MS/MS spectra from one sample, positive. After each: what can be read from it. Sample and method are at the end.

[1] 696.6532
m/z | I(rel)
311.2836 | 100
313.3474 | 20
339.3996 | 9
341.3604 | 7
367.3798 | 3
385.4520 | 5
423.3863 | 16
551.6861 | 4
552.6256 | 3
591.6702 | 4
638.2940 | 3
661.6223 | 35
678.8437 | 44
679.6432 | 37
Fragment formulas: 423.3863 C27H51O3+, 339.3996 C24H51+, 313.3474 C21H45O+. Composition C43H86NO5+; not identified further. (p = 0.94). It comes off at 1557 s.

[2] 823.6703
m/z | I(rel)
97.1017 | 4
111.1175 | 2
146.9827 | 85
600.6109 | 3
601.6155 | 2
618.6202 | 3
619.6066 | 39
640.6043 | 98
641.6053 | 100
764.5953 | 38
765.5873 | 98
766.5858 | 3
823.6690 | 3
Fragment formulas: 764.5953 C43H84NNaO6P+, 146.9827 C2H5NaO4P+, 97.1017 C7H13+. C46H93N2NaO6P+; most likely C46H93N2O6P as [M+Na]+. No structure assigned. Class: Sphingolipids. (p = 0.91). It comes off at 1441 s.

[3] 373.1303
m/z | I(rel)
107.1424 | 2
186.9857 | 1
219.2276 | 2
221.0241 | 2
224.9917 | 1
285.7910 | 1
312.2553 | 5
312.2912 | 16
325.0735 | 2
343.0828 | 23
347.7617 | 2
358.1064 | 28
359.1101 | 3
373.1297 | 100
C20H21O7+; most likely C20H20O7 as [M+H]+. No structure assigned. (p = 0.90). It comes off at 219 s.

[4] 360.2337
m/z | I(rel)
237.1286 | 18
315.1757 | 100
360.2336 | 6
Best ion formula, uncertain: C25H30NO+. (p = 0.78). It comes off at 499 s.

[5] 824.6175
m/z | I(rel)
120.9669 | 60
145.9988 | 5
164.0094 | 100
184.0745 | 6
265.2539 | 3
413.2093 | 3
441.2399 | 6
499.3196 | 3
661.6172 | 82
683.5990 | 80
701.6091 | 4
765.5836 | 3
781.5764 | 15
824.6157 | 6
Fragments: 661.6172 C43H81O4+, 164.0094 C2H8NNaO4P+. Composition C45H88NNaO8P+; not identified further. Class: Glycerophospholipids. (p = 0.97). It comes off at 1474 s.

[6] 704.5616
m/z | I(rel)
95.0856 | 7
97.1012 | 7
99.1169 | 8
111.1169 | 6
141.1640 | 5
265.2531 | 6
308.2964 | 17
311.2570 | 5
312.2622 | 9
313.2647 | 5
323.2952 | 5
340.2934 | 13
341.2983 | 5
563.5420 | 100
C39H79NO7P+; most likely C39H78NO7P as [M+H]+. No structure assigned. (p = 0.97). It comes off at 1331 s.

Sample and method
Organism: Homo sapiens
Instrument: LTQ Orbitrap Velos
Study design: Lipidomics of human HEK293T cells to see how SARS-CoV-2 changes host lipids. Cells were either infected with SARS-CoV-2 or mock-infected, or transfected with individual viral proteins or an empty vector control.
Material: cells
Time: 48 h
Strain: HEK293T
Treatment: viral protein N plasmid
Project: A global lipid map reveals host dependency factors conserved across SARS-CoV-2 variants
